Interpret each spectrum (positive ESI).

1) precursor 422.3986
95.085,"424" [C7H11+]
109.101,"328" [C8H13+]
121.101,"763" [C9H13+]
135.117,"690" [C10H15+]
149.133,"350" [C11H17+]
359.368,"999" [C26H47+]
369.352,"305" [C27H45+]
387.363,"407" [C27H47O+]
405.374,"490" [C27H49O2+]
422.400,"268" [C27H52NO2+ (precursor)]
Best ion formula, uncertain: C27H52NO2+. Retention time: 2470 s.

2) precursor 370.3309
95.086,"132" [C7H11+]
97.101,"187" [C7H13+]
109.101,"131" [C8H13+]
111.117,"125" [C8H15+]
123.117,"84" [C9H15+]
324.327,"58" [C21H42NO+]
328.322,"396" [C20H42NO2+]
334.311,"177" [C22H40NO+]
352.324,"216"
370.333,"999" [C22H44NO3+ (precursor)]
Likely formula C22H43NO3 ([M+H]+, ion C22H44NO3+). Retention time: 1993 s.

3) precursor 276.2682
109.056,"76"
145.106,"67"
191.187,"73"
195.169,"108"
217.260,"128"
221.155,"86"
234.066,"168"
241.117,"103"
258.091,"416"
259.242,"999" [C19H31+]
Composition C19H34N+; not identified further. Retention time: 2071 s.

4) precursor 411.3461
95.086,"239" [C7H11+]
109.101,"219" [C8H13+]
217.018,"275"
275.274,"242" [C20H35+]
293.284,"416" [C20H37O+]
303.269,"291"
321.280,"740" [C21H37O2+]
339.290,"826" [C21H39O3+]
357.301,"999" [C21H41O4+]
411.349,"751" [C25H47O4+ (precursor)]
Best ion formula, uncertain: C25H47O4+. Retention time: 2613 s.

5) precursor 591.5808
95.085,"89" [C7H11+]
97.101,"104" [C7H13+]
109.101,"83" [C8H13+]
111.117,"95" [C8H15+]
114.091,"91" [C6H12NO+]
135.117,"110" [C10H15+]
149.133,"82" [C11H17+]
261.258,"360" [C19H33+]
279.269,"316" [C19H35O+]
296.295,"999" [C19H38NO+]
Composition C38H75N2O2+; not identified further. Retention time: 1630 s.

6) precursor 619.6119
95.085,"76" [C7H11+]
97.101,"112" [C7H13+]
109.101,"69" [C8H13+]
111.117,"77" [C8H15+]
114.091,"74" [C6H12NO+]
135.117,"98" [C10H15+]
149.133,"95" [C11H17+]
275.273,"296" [C20H35+]
293.284,"359" [C20H37O+]
310.311,"999" [C20H40NO+]
Composition C40H79N2O2+; not identified further. Retention time: 1802 s.

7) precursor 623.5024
91.054,"438" [C7H7+]
93.070,"414" [C7H9+]
95.085,"580" [C7H11+]
105.070,"304" [C8H9+]
109.101,"415" [C8H13+]
117.070,"328" [C9H9+]
119.085,"327" [C9H11+]
131.086,"496" [C10H11+]
145.101,"293" [C11H13+]
623.507,"999" [C41H67O4+ (precursor)]
Likely formula C41H68O5 ([M+H-H2O]+, ion C41H67O4+). Likely class: Glycerolipids. Retention time: 2642 s.

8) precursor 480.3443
104.107,"214" [C5H14NO+]
125.000,"20" [C2H6O4P+]
166.063,"5"
181.027,"65" [C5H10O5P+]
184.074,"79" [C5H15NO4P+]
195.138,"6"
240.100,"106" [C8H19NO5P+]
339.290,"27" [C21H39O3+]
480.346,"999" [C24H51NO6P+ (precursor)]
Likely formula C24H50NO6P ([M+H]+, ion C24H51NO6P+). Retention time: 1242 s.

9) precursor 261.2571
95.085,"48" [C7H11+]
109.101,"39" [C8H13+]
121.101,"101" [C9H13+]
135.117,"159" [C10H15+]
149.133,"128" [C11H17+]
163.148,"98" [C12H19+]
177.164,"59" [C13H21+]
191.180,"51" [C14H23+]
205.195,"40" [C15H25+]
261.258,"999" [C19H33+ (precursor)]
Composition C19H33+; not identified further. Retention time: 1625 s.

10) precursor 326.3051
97.101,"15"
267.164,"14"
284.295,"31" [C18H38NO+]
298.311,"568" [C19H40NO+]
309.279,"16"
326.306,"999" [C20H40NO2+ (precursor)]
Composition C20H40NO2+; not identified further. Retention time: 1139 s.

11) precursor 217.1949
119.086,"20" [C9H11+]
121.101,"21" [C9H13+]
133.101,"44" [C10H13+]
135.117,"27" [C10H15+]
147.117,"51" [C11H15+]
155.071,"24"
161.133,"50" [C12H17+]
173.081,"21"
175.148,"30" [C13H19+]
217.195,"999" [C16H25+ (precursor)]
Composition C16H25+; not identified further. Retention time: 1022 s.

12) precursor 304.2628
121.101,"88" [C9H13+]
149.133,"88" [C11H17+]
163.148,"115" [C12H19+]
175.148,"130" [C13H19+]
177.164,"106" [C13H21+]
189.164,"182" [C14H21+]
203.180,"156" [C15H23+]
269.227,"250" [C20H29+]
287.237,"725" [C20H31O+]
304.264,"999" [C20H34NO+ (precursor)]
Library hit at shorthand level: FA 20:4 amide | C20H33NO | [M+H]+. Retention time: 842 s.

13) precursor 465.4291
95.085,"893" [C7H11+]
97.101,"719" [C7H13+]
109.101,"894" [C8H13+]
111.117,"528" [C8H15+]
123.117,"584" [C9H15+]
347.368,"408" [C25H47+]
375.363,"999" [C26H47O+]
393.374,"658" [C26H49O2+]
411.384,"397" [C26H51O3+]
465.432,"708" [C30H57O3+ (precursor)]
Best ion formula, uncertain: C30H57O3+. Retention time: 2625 s.

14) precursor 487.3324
263.084,"27"
319.146,"270" [C18H24O3P+]
375.209,"999" [C22H32O3P+]
431.272,"125" [C26H40O3P+]
Likely formula C30H47O3P ([M+H]+, ion C30H48O3P+). Retention time: 2413 s.
Structure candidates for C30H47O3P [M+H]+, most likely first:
- CCP(=O)(Oc1ccc(C(C)(C)C)cc1C(C)(C)C)Oc1ccc(C(C)(C)C)cc1C(C)(C)C (in silico), p=0.08
- bis(2,4-ditert-butyl-6-methylphenyl) hydrogen phosphite, Cc1cc(C(C)(C)C)cc(C(C)(C)C)c1OP(O)Oc1c(C)cc(C(C)(C)C)cc1C(C)(C)C, p=0.06
- bis(2,4-ditert-butylphenyl) ethyl phosphite, CCOP(Oc1ccc(C(C)(C)C)cc1C(C)(C)C)Oc1ccc(C(C)(C)C)cc1C(C)(C)C, p=0.04
- bis(2,6-ditert-butyl-4-methylphenyl) hydrogen phosphite, Cc1cc(C(C)(C)C)c(OP(O)Oc2c(C(C)(C)C)cc(C)cc2C(C)(C)C)c(C(C)(C)C)c1, p=0.04
- not listed, p=0.78

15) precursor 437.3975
95.085,"452" [C7H11+]
97.101,"974" [C7H13+]
109.101,"474" [C8H13+]
111.117,"657" [C8H15+]
123.117,"374" [C9H15+]
329.321,"374"
337.347,"524" [C23H45O+]
347.331,"999" [C24H43O+]
365.342,"720" [C24H45O2+]
437.401,"566" [C28H53O3+ (precursor)]
Best ion formula, uncertain: C28H53O3+. Retention time: 2162 s.

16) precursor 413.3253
95.085,"59" [C7H11+]
109.101,"63" [C8H13+]
205.195,"147" [C15H25+]
223.206,"211" [C15H27O+]
251.201,"139" [C16H27O2+]
269.211,"999" [C16H29O3+]
287.222,"906" [C16H31O4+]
301.141,"66"
323.258,"409" [C20H35O3+]
341.269,"535" [C20H37O4+]
Best ion formula, uncertain: C24H45O5+. Retention time: 1034 s.

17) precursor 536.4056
104.107,"198" [C5H14NO+]
125.000,"19" [C2H6O4P+]
166.063,"7"
181.026,"63" [C5H10O5P+]
184.074,"80" [C5H15NO4P+]
240.100,"102" [C8H19NO5P+]
281.051,"7"
299.062,"5"
395.353,"6"
536.408,"999" [C28H59NO6P+ (precursor)]
Likely formula C28H58NO6P ([M+H]+, ion C28H59NO6P+). Retention time: 1867 s.

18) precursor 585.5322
284.348,"160"
304.291,"355"
441.479,"134" [C28H61N2O+]
513.557,"142"
525.456,"269"
526.534,"396" [C35H69NNa+]
527.446,"801"
549.512,"142"
567.526,"999" [C36H68N2NaO+]
568.533,"890"
Composition C36H70N2NaO2+; not identified further. This ion alone may not settle the call. Retention time: 1453 s.

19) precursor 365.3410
95.085,"525" [C7H11+]
109.101,"809" [C8H13+]
113.060,"999" [C6H9O2+]
123.081,"356" [C8H11O+]
123.117,"782" [C9H15+]
137.096,"427" [C9H13O+]
137.133,"701" [C10H17+]
151.148,"619" [C11H19+]
155.107,"367" [C9H15O2+]
347.331,"383" [C24H43O+]
Composition C24H45O2+; not identified further. Retention time: 2183 s.

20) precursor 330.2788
159.117,"28" [C12H15+]
161.133,"26" [C12H17+]
173.133,"26" [C13H17+]
201.164,"30" [C15H21+]
203.180,"23" [C15H23+]
215.180,"48" [C16H23+]
229.196,"23" [C17H25+]
295.242,"67" [C22H31+]
313.253,"364" [C22H33O+]
330.280,"999" [C22H36NO+ (precursor)]
Composition C22H36NO+; not identified further. Retention time: 1318 s.

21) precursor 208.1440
123.044,"27"
124.087,"45" [C6H10N3+]
125.071,"335" [C6H9N2O+]
135.081,"35" [C9H11O+]
149.097,"41" [C10H13O+]
151.076,"56"
161.096,"32"
165.091,"24"
191.118,"26" [C11H15N2O+]
208.145,"999" [C11H18N3O+ (precursor)]
Likely formula C11H17N3O ([M+H]+, ion C11H18N3O+). Retention time: 492 s.

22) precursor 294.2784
95.085,"85" [C7H11+]
109.101,"73" [C8H13+]
114.091,"85" [C6H12NO+]
128.107,"127" [C7H14NO+]
142.123,"113" [C8H16NO+]
156.139,"89" [C9H18NO+]
170.154,"74" [C10H20NO+]
245.227,"139" [C18H29+]
263.237,"100" [C18H31O+]
294.279,"999" [C19H36NO+ (precursor)]
Composition C19H36NO+; not identified further. Retention time: 1357 s.

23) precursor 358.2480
275.176,"149" [C16H23N2O2+]
302.187,"999" [C17H24N3O2+]
343.226,"32"
358.250,"364" [C21H32N3O2+ (precursor)]
Likely formula C21H31N3O2 ([M+H]+, ion C21H32N3O2+). Retention time: 443 s.

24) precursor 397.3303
95.085,"202" [C7H11+]
109.101,"171" [C8H13+]
261.258,"268" [C19H33+]
279.269,"445" [C19H35O+]
289.253,"258"
307.264,"634" [C20H35O2+]
325.274,"905" [C20H37O3+]
343.285,"999" [C20H39O4+]
379.322,"222" [C24H43O3+]
397.332,"781" [C24H45O4+ (precursor)]
Composition C24H45O4+; not identified further. Retention time: 2336 s.
Structure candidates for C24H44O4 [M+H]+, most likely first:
- 1,6-dioxacyclohexacosane-7,26-dione, O=C1CCCCCCCCCCCCCCCCCCC(=O)OCCCCO1, p=0.11
- not listed, p=0.89

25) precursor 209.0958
103.054,"40" [C8H7+ from *C=Cc1ccccc1]
105.034,"82" [C7H5O+ benzoyl]
131.049,"544" [C9H7O+]
181.101,"31" [C14H13+]
191.086,"45" [C15H11+]
209.097,"999" [C15H13O+ (precursor)]
Level 2: Chalcone | C15H12O | [M+H]+ | O=C(C=Cc1ccccc1)c1ccccc1. Retention time: 652 s.

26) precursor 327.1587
98.984,"37"
105.034,"90" [C7H5O+]
149.060,"38"
205.086,"582" [C12H13O3+]
207.117,"32"
223.076,"27"
281.117,"25"
309.149,"999" [C20H21O3+]
327.159,"57" [C20H23O4+ (precursor)]
Composition C20H23O4+; not identified further. Retention time: 651 s.

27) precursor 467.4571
124.112,"28"
142.123,"25"
152.107,"23"
296.332,"21"
406.441,"25"
432.421,"55" [C29H54NO+]
449.447,"999" [C29H57N2O+]
450.431,"284" [C29H56NO2+]
467.457,"493" [C29H59N2O2+ (precursor)]
Composition C29H59N2O2+; not identified further. Retention time: 2128 s.

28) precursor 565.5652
97.101,"26"
111.117,"21"
135.118,"20"
149.133,"21"
247.243,"78" [C18H31+]
265.253,"109" [C18H33O+]
282.280,"382" [C18H36NO+]
284.295,"999" [C18H38NO+]
Composition C36H73N2O2+; not identified further. Retention time: 1741 s.

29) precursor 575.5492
265.253,"44" [C18H33O+]
277.253,"36" [C19H33O+]
282.280,"219" [C18H36NO+]
293.766,"21"
294.280,"363" [C19H36NO+]
311.306,"100" [C19H39N2O+]
434.402,"35"
434.902,"22"
558.526,"256" [C37H68NO2+]
575.552,"999" [C37H71N2O2+ (precursor)]
Composition C37H71N2O2+; not identified further. Retention time: 1458 s.

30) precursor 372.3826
102.091,"41" [C5H12NO+]
195.036,"10"
196.040,"10"
282.316,"13"
296.332,"332" [C20H42N+]
300.327,"137" [C19H42NO+]
336.363,"14" [C23H46N+]
354.374,"30" [C23H48NO+]
372.384,"999" [C23H50NO2+ (precursor)]
Likely formula C23H49NO2 ([M+H]+, ion C23H50NO2+). Retention time: 1720 s.

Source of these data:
Species: Homo sapiens
MS platform: LTQ Orbitrap Velos
Preparation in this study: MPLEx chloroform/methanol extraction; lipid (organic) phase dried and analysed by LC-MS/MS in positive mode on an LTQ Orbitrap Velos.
Material: Calu-3 2B4 cells
Method: lipidomics, positive mode
Treatment: MERS-CoV delta4b mutant infection
Time: 12 hours
Dataset: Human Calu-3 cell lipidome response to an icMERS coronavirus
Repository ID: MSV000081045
